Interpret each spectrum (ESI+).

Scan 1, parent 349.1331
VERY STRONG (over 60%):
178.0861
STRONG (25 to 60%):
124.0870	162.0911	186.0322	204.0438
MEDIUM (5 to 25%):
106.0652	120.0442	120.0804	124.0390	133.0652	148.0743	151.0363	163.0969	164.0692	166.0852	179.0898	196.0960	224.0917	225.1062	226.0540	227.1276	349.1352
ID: C16H21N4O3S+; most likely C16H20N4O3S as [M+H]+. No structure assigned. Class: Benzene and substituted derivatives. Confidence 0.96. tR 4.4 min.
Fragment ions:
- 106.0652: C7H8N+
- 120.0442: C7H6NO+
- 120.0804: C8H10N+
- 124.0390: C6H6NO2+
- 124.0870: C6H10N3+
- 133.0652: C9H9O+
- 162.0911: C10H12NO+
- 164.0692: C7H8N4O+•
- 178.0861: C10H12NO2+
- 186.0322: C11H6O3+•
- 225.1062: C11H17N2OS+
- 226.0540: C10H12NO3S+
- 349.1352: C16H21N4O3S+ precursor
Possible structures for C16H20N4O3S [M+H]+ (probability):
- CC(=O)CCNc1ccc(S(=O)(=O)Nc2nc(C)cc(C)n2)cc1 (in silico): 0.10
- none of these: 0.90

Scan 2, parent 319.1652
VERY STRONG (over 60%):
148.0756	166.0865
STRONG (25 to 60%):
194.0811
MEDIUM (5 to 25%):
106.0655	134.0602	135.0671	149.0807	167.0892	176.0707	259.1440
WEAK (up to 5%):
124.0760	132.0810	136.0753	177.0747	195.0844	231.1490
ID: Ion formula C17H23N2O4+; adduct and structure open. Confidence 0.99. tR 4.4 min.
Fragment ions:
- 106.0655: C7H8N+
- 132.0810: C9H10N+
- 134.0602: C8H8NO+
- 148.0756: C9H10NO+
- 166.0865: C9H12NO2+
- 176.0707: C10H10NO2+
- 194.0811: C10H12NO3+
- 259.1440: C15H19N2O2+ loss of C2H4O2

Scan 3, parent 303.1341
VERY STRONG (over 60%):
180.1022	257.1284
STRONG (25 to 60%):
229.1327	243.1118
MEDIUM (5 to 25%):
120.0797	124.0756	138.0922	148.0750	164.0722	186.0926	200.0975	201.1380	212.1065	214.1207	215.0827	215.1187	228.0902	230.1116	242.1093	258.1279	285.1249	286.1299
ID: C16H19N2O4+; most likely C16H18N2O4 as [M+H]+. No structure assigned. Confidence 0.95. tR 4.5 min.
Fragment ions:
- 124.0756: C7H10NO+
- 138.0922: C8H12NO+
- 148.0750: C9H10NO+
- 180.1022: C10H14NO2+
- 201.1380: C13H17N2+
- 212.1065: C14H14NO+ loss of C2H5NO3
- 215.1187: C13H15N2O+ loss of C3H4O3
- 228.0902: C13H12N2O2+•
- 229.1327: C14H17N2O+ loss of C2H2O3
- 257.1284: C15H17N2O2+ loss of CH2O2

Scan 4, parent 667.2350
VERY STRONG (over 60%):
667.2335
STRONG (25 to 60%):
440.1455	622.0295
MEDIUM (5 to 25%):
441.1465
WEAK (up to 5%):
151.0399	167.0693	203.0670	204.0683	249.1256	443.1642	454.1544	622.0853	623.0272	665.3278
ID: No annotation. tR 4.9 min.

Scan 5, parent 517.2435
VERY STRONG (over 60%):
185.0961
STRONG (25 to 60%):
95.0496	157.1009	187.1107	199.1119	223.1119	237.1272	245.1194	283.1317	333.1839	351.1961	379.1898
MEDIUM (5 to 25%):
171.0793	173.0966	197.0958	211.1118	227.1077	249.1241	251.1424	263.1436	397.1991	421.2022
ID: C28H37O9+; most likely C28H36O9 as [M+H]+. No structure assigned. Confidence 0.95. tR 5.4 min.
Fragment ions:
- 95.0496: C6H7O+
- 157.1009: C12H13+
- 173.0966: C12H13O+
- 185.0961: C13H13O+
- 197.0958: C14H13O+
- 199.1119: C14H15O+
- 211.1118: C15H15O+
- 223.1119: C16H15O+
- 227.1077: C15H15O2+
- 237.1272: C17H17O+
- 251.1424: C18H19O+
- 263.1436: C19H19O+
- 333.1839: C23H25O2+
- 351.1961: C23H27O3+
- 379.1898: C24H27O4+
- 421.2022: C26H29O5+ loss of C2H8O4

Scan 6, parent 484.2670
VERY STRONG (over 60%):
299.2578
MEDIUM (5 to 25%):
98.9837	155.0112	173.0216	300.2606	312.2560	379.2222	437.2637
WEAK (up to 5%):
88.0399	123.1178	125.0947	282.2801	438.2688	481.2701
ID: Ion formula C21H43NO9P+; adduct and structure open. Confidence 1.00. tR 6.5 min.
Fragment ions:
- 98.9837: H4O4P+
- 155.0112: C3H8O5P+
- 173.0216: C3H10O6P+
- 299.2578: C18H35O3+

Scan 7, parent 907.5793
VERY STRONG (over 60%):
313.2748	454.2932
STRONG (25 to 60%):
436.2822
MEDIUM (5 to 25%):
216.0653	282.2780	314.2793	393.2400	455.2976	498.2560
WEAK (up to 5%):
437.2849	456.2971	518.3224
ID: Ion formula C42H89N2O14P2+; adduct and structure open. Class: Glycerophospholipids. Confidence 1.00. tR 7.0 min.
Fragment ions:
- 216.0653: C12H10NO3+
- 313.2748: C19H37O3+
- 436.2822: C21H43NO6P+
- 454.2932: C21H45NO7P+

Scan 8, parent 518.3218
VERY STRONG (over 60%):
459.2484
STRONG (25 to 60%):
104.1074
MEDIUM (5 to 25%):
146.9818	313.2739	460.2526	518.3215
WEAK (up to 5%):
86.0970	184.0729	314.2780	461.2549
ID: Level 3: C24H50NO7P | [M+Na]+ | LPC 16:0 or isomer. tR 7.0 min.
Fragment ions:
- 86.0970: C5H12N+
- 104.1074: C5H14NO+
- 146.9818: C2H5NaO4P+
- 313.2739: C19H37O3+
- 459.2484: C21H41NaO7P+ loss of C3H9N
- 518.3215: C24H50NNaO7P+ precursor

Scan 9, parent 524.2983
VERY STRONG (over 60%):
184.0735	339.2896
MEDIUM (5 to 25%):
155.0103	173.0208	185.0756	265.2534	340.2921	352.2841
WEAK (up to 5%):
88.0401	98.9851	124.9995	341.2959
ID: [M+H]+ of LPS 18:1, C24H46NO9P. Confidence 0.99. tR 7.1 min.
Fragment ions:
- 88.0401: C3H6NO2+
- 98.9851: H4O4P+
- 155.0103: C3H8O5P+
- 173.0208: C3H10O6P+
- 184.0735: C5H15NO4P+
- 265.2534: C18H33O+
- 339.2896: C21H39O3+
- 352.2841: C21H38NO3+

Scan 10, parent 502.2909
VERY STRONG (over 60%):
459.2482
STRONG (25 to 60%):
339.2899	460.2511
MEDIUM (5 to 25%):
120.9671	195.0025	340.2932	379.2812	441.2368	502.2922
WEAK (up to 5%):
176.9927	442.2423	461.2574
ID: C23H46NO7P, seen as [M+Na]+: LPE 18:1. tR 7.1 min.
Fragment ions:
- 176.9927: C3H7NaO5P+
- 195.0025: C3H9NaO6P+
- 339.2899: C21H39O3+
- 379.2812: C21H40NaO4+
- 441.2368: C21H39NaO6P+ loss of C2H7NO
- 459.2482: C21H41NaO7P+ loss of C2H5N
- 502.2922: C23H46NNaO7P+ precursor

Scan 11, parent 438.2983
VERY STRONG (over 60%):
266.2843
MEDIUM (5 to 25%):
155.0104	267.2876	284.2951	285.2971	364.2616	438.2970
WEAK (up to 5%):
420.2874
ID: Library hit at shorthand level: LPE O-16:1 | C21H44NO6P | [M+H]+. tR 7.2 min.
Fragment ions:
- 155.0104: C3H8O5P+
- 266.2843: C18H36N+
- 284.2951: C18H38NO+
- 364.2616: C18H39NO4P+ loss of C3H6O2
- 420.2874: C21H43NO5P+ loss of H2O
- 438.2970: C21H45NO6P+ precursor

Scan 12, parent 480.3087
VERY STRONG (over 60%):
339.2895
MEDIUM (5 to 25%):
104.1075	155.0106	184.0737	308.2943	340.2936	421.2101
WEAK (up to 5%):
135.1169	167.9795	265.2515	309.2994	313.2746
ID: Ion formula C23H47NO7P+; adduct and structure open. Confidence 1.00. tR 7.2 min.
Fragment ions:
- 104.1075: C5H14NO+
- 155.0106: C3H8O5P+
- 184.0737: C5H15NO4P+
- 308.2943: C20H38NO+
- 339.2895: C21H39O3+

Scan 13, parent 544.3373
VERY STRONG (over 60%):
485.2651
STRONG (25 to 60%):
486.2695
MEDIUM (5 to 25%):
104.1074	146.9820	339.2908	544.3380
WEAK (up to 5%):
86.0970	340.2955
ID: C26H52NNaO7P+; most likely C26H52NO7P as [M+Na]+. No structure assigned. Class: Glycerophospholipids. Confidence 0.98. tR 7.2 min.
Fragment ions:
- 86.0970: C5H12N+
- 104.1074: C5H14NO+
- 146.9820: C2H5NaO4P+
- 339.2908: C21H39O3+
- 485.2651: C23H43NaO7P+ loss of C3H9N
- 544.3380: C26H52NNaO7P+ precursor

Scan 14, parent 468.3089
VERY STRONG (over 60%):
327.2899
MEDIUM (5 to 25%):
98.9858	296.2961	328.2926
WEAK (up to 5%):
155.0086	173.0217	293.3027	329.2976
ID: [M+H]+ of LPE 17:0, C22H46NO7P (rule-based lipid annotation). The spectrum gives chain length, not branching or attachment site. tR 7.3 min.
Fragment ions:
- 296.2961: C19H38NO+
- 327.2899: C20H39O3+

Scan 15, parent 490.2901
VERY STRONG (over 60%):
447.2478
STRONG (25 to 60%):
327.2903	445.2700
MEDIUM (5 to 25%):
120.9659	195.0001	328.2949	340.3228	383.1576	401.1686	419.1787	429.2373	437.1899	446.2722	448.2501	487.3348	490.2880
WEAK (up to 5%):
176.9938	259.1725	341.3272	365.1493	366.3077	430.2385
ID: [M+Na]+ of LPE 17:0, C22H46NO7P. Confidence 0.92. tR 7.3 min.
Fragment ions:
- 327.2903: C20H39O3+
- 429.2373: C20H39NaO6P+ loss of C2H7NO
- 445.2700: C21H43NaO6P+ loss of CH3NO
- 447.2478: C20H41NaO7P+ loss of C2H5N
- 490.2880: C22H46NNaO7P+ precursor

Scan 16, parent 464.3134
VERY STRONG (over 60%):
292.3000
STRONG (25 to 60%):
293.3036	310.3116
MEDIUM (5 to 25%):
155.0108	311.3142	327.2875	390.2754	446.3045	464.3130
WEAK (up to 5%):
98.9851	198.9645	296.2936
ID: C23H47NO6P+; most likely C23H46NO6P as [M+H]+. No structure assigned. Class: Glycerophospholipids. Confidence 0.98. tR 7.3 min.
Fragment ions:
- 98.9851: H4O4P+
- 155.0108: C3H8O5P+
- 292.3000: C20H38N+
- 310.3116: C20H40NO+
- 446.3045: C23H45NO5P+ loss of H2O
- 464.3130: C23H47NO6P+ precursor
Possible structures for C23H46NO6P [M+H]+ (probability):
- CCCCCC=CCC=CCCCCCCCCNCCOP(=O)(O)OCC(O)CO (in silico): 0.14
- none of these: 0.86

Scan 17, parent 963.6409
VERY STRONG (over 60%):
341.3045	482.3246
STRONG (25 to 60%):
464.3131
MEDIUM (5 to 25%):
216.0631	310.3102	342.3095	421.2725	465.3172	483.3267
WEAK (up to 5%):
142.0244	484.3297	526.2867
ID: Ion formula C46H97N2O14P2+; adduct and structure open. Confidence 0.95. tR 7.6 min.
Fragment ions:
- 216.0631: C5H15NO6P+
- 310.3102: C20H40NO+
- 341.3045: C21H41O3+
- 464.3131: C23H47NO6P+
- 482.3246: C23H49NO7P+

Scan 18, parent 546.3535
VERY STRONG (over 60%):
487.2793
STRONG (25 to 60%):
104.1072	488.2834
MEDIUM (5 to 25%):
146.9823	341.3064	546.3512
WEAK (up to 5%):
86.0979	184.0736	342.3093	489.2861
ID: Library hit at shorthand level: LPC 18:0 | C26H54NO7P | [M+Na]+. tR 7.6 min.
Fragment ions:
- 104.1072: C5H14NO+
- 146.9823: C2H5NaO4P+
- 341.3064: C21H41O3+
- 487.2793: C23H45NaO7P+ loss of C3H9N
- 546.3512: C26H54NNaO7P+ precursor

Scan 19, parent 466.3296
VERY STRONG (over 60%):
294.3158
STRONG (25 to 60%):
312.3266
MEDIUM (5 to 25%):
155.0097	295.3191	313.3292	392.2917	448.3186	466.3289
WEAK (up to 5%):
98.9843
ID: C23H49NO6P+; most likely C23H48NO6P as [M+H]+. No structure assigned. Confidence 0.98. tR 7.8 min.
Fragment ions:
- 155.0097: C3H8O5P+
- 294.3158: C20H40N+
- 312.3266: C20H42NO+
- 392.2917: C20H43NO4P+ loss of C3H6O2
- 448.3186: C23H47NO5P+ loss of H2O
- 466.3289: C23H49NO6P+ precursor
Possible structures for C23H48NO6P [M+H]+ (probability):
- CCCCCCCCC=CCCCCCCCCNCCOP(=O)(O)OCC(O)CO (in silico): 0.09
- none of these: 0.91

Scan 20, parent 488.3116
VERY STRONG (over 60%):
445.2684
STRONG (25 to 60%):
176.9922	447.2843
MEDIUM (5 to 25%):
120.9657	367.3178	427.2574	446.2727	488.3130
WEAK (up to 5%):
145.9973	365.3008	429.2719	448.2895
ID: Ion formula C23H48NNaO6P+; adduct and structure open. Class: Glycerophospholipids. Confidence 1.00. tR 7.8 min.
Fragment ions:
- 176.9922: C3H7NaO5P+
- 367.3178: C21H44NaO3+
- 427.2574: C21H41NaO5P+ loss of C2H7NO
- 445.2684: C21H43NaO6P+ loss of C2H5N
- 447.2843: C21H45NaO6P+ loss of C2H3N
- 488.3130: C23H48NNaO6P+ precursor

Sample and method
Species: Homo sapiens
Instrument: maXis
Study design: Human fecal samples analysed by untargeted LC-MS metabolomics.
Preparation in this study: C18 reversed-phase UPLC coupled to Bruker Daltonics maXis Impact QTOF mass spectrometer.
This injection: method: C18 reversed-phase UPLC, Bruker maXis Impact QTOF; material: feces
Title: ONR - Human- QTOF
